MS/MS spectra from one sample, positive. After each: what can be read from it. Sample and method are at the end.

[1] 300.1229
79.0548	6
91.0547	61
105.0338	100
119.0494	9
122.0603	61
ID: Level 2: C17H17NO4 | [M+H]+ | COC(=O)C(O)C(NC(=O)c1ccccc1)c1ccccc1. RT 7.8 min.
Annotated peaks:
- 79.0548: C6H7+ (piece *c1ccccc1)
- 91.0547: C7H7+ benzyl/tropylium
- 105.0338: C7H5O+ benzoyl
- 119.0494: C8H7O+ (loss of C9H11NO3)
- 122.0603: C7H8NO+ (piece *NC(=O)c1ccccc1)

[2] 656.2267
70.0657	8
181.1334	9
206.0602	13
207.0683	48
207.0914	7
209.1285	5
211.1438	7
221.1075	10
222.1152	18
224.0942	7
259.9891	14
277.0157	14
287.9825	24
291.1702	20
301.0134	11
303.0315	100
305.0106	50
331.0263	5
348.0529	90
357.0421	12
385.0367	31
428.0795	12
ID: No confident match or formula. RT 7.8 min.

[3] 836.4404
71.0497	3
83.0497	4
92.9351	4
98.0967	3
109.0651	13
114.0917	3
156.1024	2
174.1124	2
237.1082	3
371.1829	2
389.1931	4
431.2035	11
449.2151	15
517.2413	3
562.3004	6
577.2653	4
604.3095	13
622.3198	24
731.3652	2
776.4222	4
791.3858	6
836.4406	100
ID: Level 3: related to the [M+Na]+ ion of josamycin, COC1C(OC(C)=O)CC(=O)OC(C)CC=CC=CC(O)C(C)CC(CC=O)C1OC1OC(C)C(OC2CC(C)(O)C(OC(=O)CC(C)C)C(C)O2)C(N(C)C)C1O, with -CH2 (-14.0157 Da). Likely C41H67NO15, observed as [M+Na]+. Likely change: one CH2 fewer (demethylated form or lower homolog). RT 7.8 min.
Annotated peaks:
- 71.0497: C4H7O+
- 83.0497: C5H7O+
- 98.0967: C6H12N+
- 109.0651: C7H9O+
- 114.0917: C6H12NO+
- 156.1024: C8H14NO2+
- 174.1124: C8H16NO3+
- 371.1829: C20H28NaO5+
- 389.1931: C20H30NaO6+
- 431.2035: C22H32NaO7+
- 449.2151: C22H34NaO8+
- 517.2413: C26H38NaO9+
- 577.2653: C30H41O11+
- 604.3095: C30H47NNaO10+
- 622.3198: C30H49NNaO11+
- 731.3652: C39H55O13+ (loss of C2H12NNaO2)
- 836.4406: C41H67NNaO15+ (precursor)

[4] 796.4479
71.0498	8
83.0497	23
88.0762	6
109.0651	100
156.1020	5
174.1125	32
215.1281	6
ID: The ion is C41H66NO14+. RT 7.8 min.
Annotated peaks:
- 71.0498: C4H7O+
- 83.0497: C5H7O+
- 88.0762: C4H10NO+
- 109.0651: C7H9O+
- 156.1020: C8H14NO2+
- 174.1125: C8H16NO3+
- 215.1281: C11H19O4+

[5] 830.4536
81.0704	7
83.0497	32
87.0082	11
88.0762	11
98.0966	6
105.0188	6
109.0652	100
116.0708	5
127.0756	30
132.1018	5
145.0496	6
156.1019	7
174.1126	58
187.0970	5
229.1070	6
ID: The ion is C41H68NO16+. RT 8.0 min.
Annotated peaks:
- 81.0704: C6H9+
- 83.0497: C5H7O+
- 87.0082: C3H3O3+
- 88.0762: C4H10NO+
- 98.0966: C6H12N+
- 105.0188: C3H5O4+
- 109.0652: C7H9O+
- 116.0708: C5H10NO2+
- 127.0756: C7H11O2+
- 132.1018: C6H14NO2+
- 145.0496: C6H9O4+
- 156.1019: C8H14NO2+
- 174.1126: C8H16NO3+
- 187.0970: C9H15O4+
- 229.1070: C11H17O5+

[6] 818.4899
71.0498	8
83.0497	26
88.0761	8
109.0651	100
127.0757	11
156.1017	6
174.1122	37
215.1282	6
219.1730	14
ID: Likely formula C41H71NO15 ([M+H]+, ion C41H72NO15+). RT 8.0 min.
Annotated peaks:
- 71.0498: C4H7O+
- 83.0497: C5H7O+
- 88.0761: C4H10NO+
- 109.0651: C7H9O+
- 127.0757: C7H11O2+
- 156.1017: C8H14NO2+
- 174.1122: C8H16NO3+
- 215.1282: C11H19O4+

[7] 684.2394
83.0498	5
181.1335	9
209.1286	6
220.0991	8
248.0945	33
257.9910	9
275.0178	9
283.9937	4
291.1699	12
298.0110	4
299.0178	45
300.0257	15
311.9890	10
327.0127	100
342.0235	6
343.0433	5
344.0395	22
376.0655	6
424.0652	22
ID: Likely formula C33H42BrN5O6 ([M+H]+, ion C33H43BrN5O6+). RT 8.0 min.
Annotated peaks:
- 83.0498: C5H7O+
- 181.1335: C10H17N2O+
- 209.1286: C11H17N2O2+
- 248.0945: C16H12N2O+•
- 275.0178: C13H12BrN2+
- 291.1699: C16H23N2O3+
- 299.0178: C15H12BrN2+
- 311.9890: C13H7BrN5+
- 327.0127: C16H12BrN2O+
- 342.0235: C16H13BrN3O+
- 344.0395: C16H15BrN3O+
- 376.0655: C17H19BrN3O2+
- 424.0652: C21H19BrN3O2+

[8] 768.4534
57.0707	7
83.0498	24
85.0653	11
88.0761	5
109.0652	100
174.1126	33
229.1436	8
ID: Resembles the [M+H]+ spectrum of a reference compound (COC1C(O)CC(=O)OC(C)C=CC=CCC(=O)C(C)CC(CC=O)C1OC1OC(C)C(OC2CC(C)(O)C(OC(=O)CC(C)C)C(C)O2)C(N(C)C)C1O, m/z 784.4478); the precursor differs by -O. So [M+H]+ of C40H65NO13. Probably one oxygen fewer (a deoxy form); the site is not known. RT 8.0 min.
Annotated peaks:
- 57.0707: C4H9+
- 83.0498: C5H7O+
- 85.0653: C5H9O+
- 88.0761: C4H10NO+
- 109.0652: C7H9O+
- 174.1126: C8H16NO3+
- 229.1436: C12H21O4+

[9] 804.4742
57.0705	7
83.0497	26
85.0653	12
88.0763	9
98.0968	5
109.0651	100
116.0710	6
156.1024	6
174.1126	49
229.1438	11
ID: The ion is C40H70NO15+. RT 8.0 min.
Annotated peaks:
- 57.0705: C4H9+
- 83.0497: C5H7O+
- 85.0653: C5H9O+
- 88.0763: C4H10NO+
- 98.0968: C6H12N+
- 109.0651: C7H9O+
- 116.0710: C5H10NO2+
- 156.1024: C8H14NO2+
- 174.1126: C8H16NO3+
- 229.1438: C12H21O4+

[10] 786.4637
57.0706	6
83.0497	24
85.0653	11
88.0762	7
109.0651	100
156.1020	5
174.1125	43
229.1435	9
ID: [M+H]+, C40H67NO14, COC1C(O)CC(=O)OC(C)CC=CC=CC(O)C(C)CC(CC=O)C1OC1OC(C)C(OC2CC(C)(O)C(OC(=O)CC(C)C)C(C)O2)C(N(C)C)C1O, Turimycin H-5 [level 2] A positional isomer or stereoisomer could give the same spectrum. RT 8.1 min.
Annotated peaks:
- 57.0706: C4H9+ (piece *CC(C)C)
- 83.0497: C5H7O+
- 85.0653: C5H9O+ (piece *C(=O)CC(C)C)
- 88.0762: C4H10NO+
- 109.0651: C7H9O+
- 156.1020: C8H14NO2+
- 174.1125: C8H16NO3+
- 229.1435: C12H21O4+ (piece *C1CC(C)(O)C(OC(=O)CC(C)C)C(C)O1)

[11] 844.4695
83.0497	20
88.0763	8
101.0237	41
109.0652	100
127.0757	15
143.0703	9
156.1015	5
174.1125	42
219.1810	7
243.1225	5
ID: The ion is C42H70NO16+. RT 8.1 min.
Annotated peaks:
- 83.0497: C5H7O+
- 88.0763: C4H10NO+
- 101.0237: C4H5O3+
- 109.0652: C7H9O+
- 127.0757: C7H11O2+
- 143.0703: C7H11O3+
- 156.1015: C8H14NO2+
- 174.1125: C8H16NO3+
- 243.1225: C12H19O5+

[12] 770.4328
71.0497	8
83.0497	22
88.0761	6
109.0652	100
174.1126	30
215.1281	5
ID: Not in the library, but it fragments like a known compound (COC1C(O)CC(=O)OC(C)C=CC=CCC(=O)C(C)CC(CC=O)C1OC1OC(C)C(OC2CC(C)(O)C(OC(=O)CC(C)C)C(C)O2)C(N(C)C)C1O) offset by -14.0157 = -CH2. So [M+H]+ of C39H63NO14. Most simply one CH2 fewer (demethylated form or lower homolog), position undetermined. RT 8.1 min.
Annotated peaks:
- 71.0497: C4H7O+
- 83.0497: C5H7O+
- 88.0761: C4H10NO+
- 109.0652: C7H9O+
- 174.1126: C8H16NO3+
- 215.1281: C11H19O4+

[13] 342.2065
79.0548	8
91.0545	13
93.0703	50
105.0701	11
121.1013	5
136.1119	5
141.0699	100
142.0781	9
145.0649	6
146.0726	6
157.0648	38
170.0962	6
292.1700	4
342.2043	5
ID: The ion is C21H28NO3+. RT 8.2 min.
Annotated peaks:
- 79.0548: C6H7+
- 91.0545: C7H7+
- 93.0703: C7H9+
- 105.0701: C8H9+
- 121.1013: C9H13+
- 136.1119: C9H14N+
- 141.0699: C11H9+
- 145.0649: C10H9O+ (loss of C11H19NO2)
- 157.0648: C11H9O+ (loss of C10H19NO2)
- 170.0962: C12H12N+ (loss of C9H16O3)
- 292.1700: C20H22NO+ (loss of CH6O2)
- 342.2043: C21H28NO3+ (precursor)

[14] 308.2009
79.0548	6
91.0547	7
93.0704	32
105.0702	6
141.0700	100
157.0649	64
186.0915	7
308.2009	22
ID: The ion is C21H26NO+. RT 8.3 min.
Annotated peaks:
- 79.0548: C6H7+
- 91.0547: C7H7+
- 93.0704: C7H9+
- 105.0702: C8H9+
- 141.0700: C11H9+ (loss of C10H17NO)
- 157.0649: C11H9O+ (loss of C10H17N)
- 186.0915: C12H12NO+ (loss of C9H14)
- 308.2009: C21H26NO+ (precursor)

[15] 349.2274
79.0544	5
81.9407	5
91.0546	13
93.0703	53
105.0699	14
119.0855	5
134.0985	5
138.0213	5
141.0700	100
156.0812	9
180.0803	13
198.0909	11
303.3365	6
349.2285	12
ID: The ion is C23H29N2O+. RT 8.3 min.
Chance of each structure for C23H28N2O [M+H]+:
- CCCCC12CN3CC(C)(CN(C1)C3c1cccc3ccccc13)C2=O (in silico) (0.11)
- other (0.89)
Annotated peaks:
- 79.0544: C6H7+
- 91.0546: C7H7+
- 93.0703: C7H9+
- 105.0699: C8H9+
- 119.0855: C9H11+
- 141.0700: C11H9+
- 156.0812: C11H10N+ (loss of C12H19NO)
- 180.0803: C13H10N+ (loss of C10H19NO)
- 198.0909: C13H12NO+ (loss of C10H17N)
- 349.2285: C23H29N2O+ (precursor)

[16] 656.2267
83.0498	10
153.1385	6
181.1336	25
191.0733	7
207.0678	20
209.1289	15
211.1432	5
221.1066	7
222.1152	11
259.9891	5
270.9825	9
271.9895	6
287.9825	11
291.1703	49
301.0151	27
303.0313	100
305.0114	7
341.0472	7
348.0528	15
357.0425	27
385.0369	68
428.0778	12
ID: No confident match or formula. RT 8.3 min.

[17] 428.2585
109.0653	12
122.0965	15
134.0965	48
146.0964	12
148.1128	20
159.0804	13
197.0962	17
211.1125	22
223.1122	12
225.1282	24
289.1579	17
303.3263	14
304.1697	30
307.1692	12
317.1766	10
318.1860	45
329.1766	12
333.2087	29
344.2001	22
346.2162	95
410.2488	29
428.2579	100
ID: The ion is C29H34NO2+. RT 8.4 min.
Annotated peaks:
- 109.0653: C7H9O+
- 122.0965: C8H12N+
- 134.0965: C9H12N+
- 146.0964: C10H12N+
- 148.1128: C10H14N+
- 159.0804: C11H11O+
- 197.0962: C14H13O+
- 211.1125: C15H15O+
- 223.1122: C16H15O+
- 225.1282: C16H17O+
- 304.1697: C21H22NO+ (loss of C8H12O)
- 307.1692: C21H23O2+ (loss of C8H11N)
- 318.1860: C22H24NO+ (loss of C7H10O)
- 333.2087: C23H27NO+•
- 346.2162: C24H28NO+ (loss of C5H6O)
- 410.2488: C29H32NO+ (loss of H2O)
- 428.2579: C29H34NO2+ (precursor)

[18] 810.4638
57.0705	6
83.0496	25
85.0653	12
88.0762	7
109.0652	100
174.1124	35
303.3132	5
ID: The ion is C42H68NO14+. RT 8.4 min.
Annotated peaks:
- 57.0705: C4H9+
- 83.0496: C5H7O+
- 85.0653: C5H9O+
- 88.0762: C4H10NO+
- 109.0652: C7H9O+
- 174.1124: C8H16NO3+

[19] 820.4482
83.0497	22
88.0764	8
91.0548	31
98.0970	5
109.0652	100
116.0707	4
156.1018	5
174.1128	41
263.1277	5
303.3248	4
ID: The ion is C43H66NO14+. RT 8.4 min.
Annotated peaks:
- 83.0497: C5H7O+
- 88.0764: C4H10NO+
- 91.0548: C7H7+
- 98.0970: C6H12N+
- 109.0652: C7H9O+
- 116.0707: C5H10NO2+
- 156.1018: C8H14NO2+
- 174.1128: C8H16NO3+
- 263.1277: C15H19O4+

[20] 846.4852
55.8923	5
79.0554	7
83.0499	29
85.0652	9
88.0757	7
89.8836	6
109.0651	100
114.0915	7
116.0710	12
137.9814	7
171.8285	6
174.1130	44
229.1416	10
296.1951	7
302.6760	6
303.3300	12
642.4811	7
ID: Likely formula C42H71NO16 ([M+H]+, ion C42H72NO16+). RT 8.4 min.
Annotated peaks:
- 83.0499: C5H7O+
- 85.0652: C5H9O+
- 88.0757: C4H10NO+
- 109.0651: C7H9O+
- 114.0915: C6H12NO+
- 116.0710: C5H10NO2+
- 174.1130: C8H16NO3+

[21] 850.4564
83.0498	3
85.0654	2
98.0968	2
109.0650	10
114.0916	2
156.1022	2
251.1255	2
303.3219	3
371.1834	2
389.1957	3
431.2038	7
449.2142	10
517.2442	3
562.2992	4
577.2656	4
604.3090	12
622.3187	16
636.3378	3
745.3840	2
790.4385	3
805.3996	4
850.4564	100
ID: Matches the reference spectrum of josamycin. Formula C42H69NO15, ion [M+Na]+, structure COC1C(OC(C)=O)CC(=O)OC(C)CC=CC=CC(O)C(C)CC(CC=O)C1OC1OC(C)C(OC2CC(C)(O)C(OC(=O)CC(C)C)C(C)O2)C(N(C)C)C1O. A positional isomer or stereoisomer could give the same spectrum. RT 8.4 min.
Annotated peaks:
- 83.0498: C5H7O+
- 85.0654: C5H9O+ (piece *C(=O)CC(C)C)
- 98.0968: C6H12N+
- 109.0650: C7H9O+
- 114.0916: C6H12NO+
- 156.1022: C8H14NO2+
- 251.1255: C12H20NaO4+
- 371.1834: C20H28NaO5+
- 389.1957: C22H29O6+
- 431.2038: C22H32NaO7+
- 517.2442: C28H37O9+
- 562.2992: C28H45NNaO9+
- 577.2656: C30H41O11+
- 604.3090: C30H47NNaO10+
- 790.4385: C42H64NO13+ (loss of H5NaO2)
- 805.3996: C40H62NaO15+ (loss of C2H7N)
- 850.4564: C42H69NNaO15+ (precursor)

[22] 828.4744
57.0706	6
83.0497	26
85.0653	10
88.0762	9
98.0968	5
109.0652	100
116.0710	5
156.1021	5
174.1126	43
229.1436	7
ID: C42H69NO15, seen as [M+H]+. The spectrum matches josamycin, COC1C(OC(C)=O)CC(=O)OC(C)CC=CC=CC(O)C(C)CC(CC=O)C1OC1OC(C)C(OC2CC(C)(O)C(OC(=O)CC(C)C)C(C)O2)C(N(C)C)C1O (MSI level 2). A positional isomer or stereoisomer could give the same spectrum. RT 8.4 min.
Annotated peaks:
- 57.0706: C4H9+ (piece *CC(C)C)
- 83.0497: C5H7O+
- 85.0653: C5H9O+ (piece *C(=O)CC(C)C)
- 88.0762: C4H10NO+
- 98.0968: C6H12N+
- 109.0652: C7H9O+
- 116.0710: C5H10NO2+
- 156.1021: C8H14NO2+
- 174.1126: C8H16NO3+
- 229.1436: C12H21O4+ (piece *C1CC(C)(O)C(OC(=O)CC(C)C)C(C)O1)

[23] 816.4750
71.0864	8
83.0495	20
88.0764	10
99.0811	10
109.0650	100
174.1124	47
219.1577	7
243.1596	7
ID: The ion is C41H70NO15+. Class: Carboxylic acids and derivatives. RT 8.5 min.
Annotated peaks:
- 71.0864: C5H11+
- 83.0495: C5H7O+
- 88.0764: C4H10NO+
- 99.0811: C6H11O+
- 109.0650: C7H9O+
- 174.1124: C8H16NO3+
- 243.1596: C13H23O4+

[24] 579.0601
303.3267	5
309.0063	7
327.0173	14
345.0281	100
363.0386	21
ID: Unknown. RT 8.5 min.

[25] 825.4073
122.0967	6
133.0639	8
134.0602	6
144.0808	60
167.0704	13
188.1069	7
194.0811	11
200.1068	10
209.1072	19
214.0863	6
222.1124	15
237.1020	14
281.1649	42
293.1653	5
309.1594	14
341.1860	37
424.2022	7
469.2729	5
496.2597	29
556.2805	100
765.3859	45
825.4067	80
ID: Level 3: C46H56N4O10 | [M+H]+ | CCC(=O)CC1CN(C=O)CCc2c([nH]c3ccccc23)C(C(=O)OC)(c2cc3c(cc2OC)N(C)C2C(O)(C(=O)OC)C(OC(C)=O)C4(CC)C=CCN5CCC32C54)C1 or isomer. RT 8.5 min.
Annotated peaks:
- 122.0967: C8H12N+
- 134.0602: C8H8NO+
- 144.0808: C10H10N+
- 167.0704: C9H11O3+
- 188.1069: C12H14NO+
- 194.0811: C10H12NO3+
- 200.1068: C13H14NO+
- 209.1072: C14H13N2+
- 214.0863: C13H12NO2+
- 222.1124: C12H16NO3+
- 237.1020: C15H13N2O+
- 281.1649: C18H21N2O+
- 293.1653: C19H21N2O+
- 309.1594: C19H21N2O2+
- 341.1860: C20H25N2O3+
- 424.2022: C27H26N3O2+
- 496.2597: C31H34N3O3+
- 556.2805: C33H38N3O5+
- 765.3859: C44H53N4O8+ (loss of C2H4O2)
- 825.4067: C46H57N4O10+ (precursor)

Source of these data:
MS platform: Q Exactive HF
Preparation in this study: Mixture of known natural product standards analysed on a Q Exactive HF with DDA MS/MS or all-ion fragmentation.
Material: mixture of known natural products
Method: data dependent acquisition MS/MS (DDA), Q Exactive HF
Run type: standard
Study: DDA MS/MS and AIF of a mixture of known Natural Products.
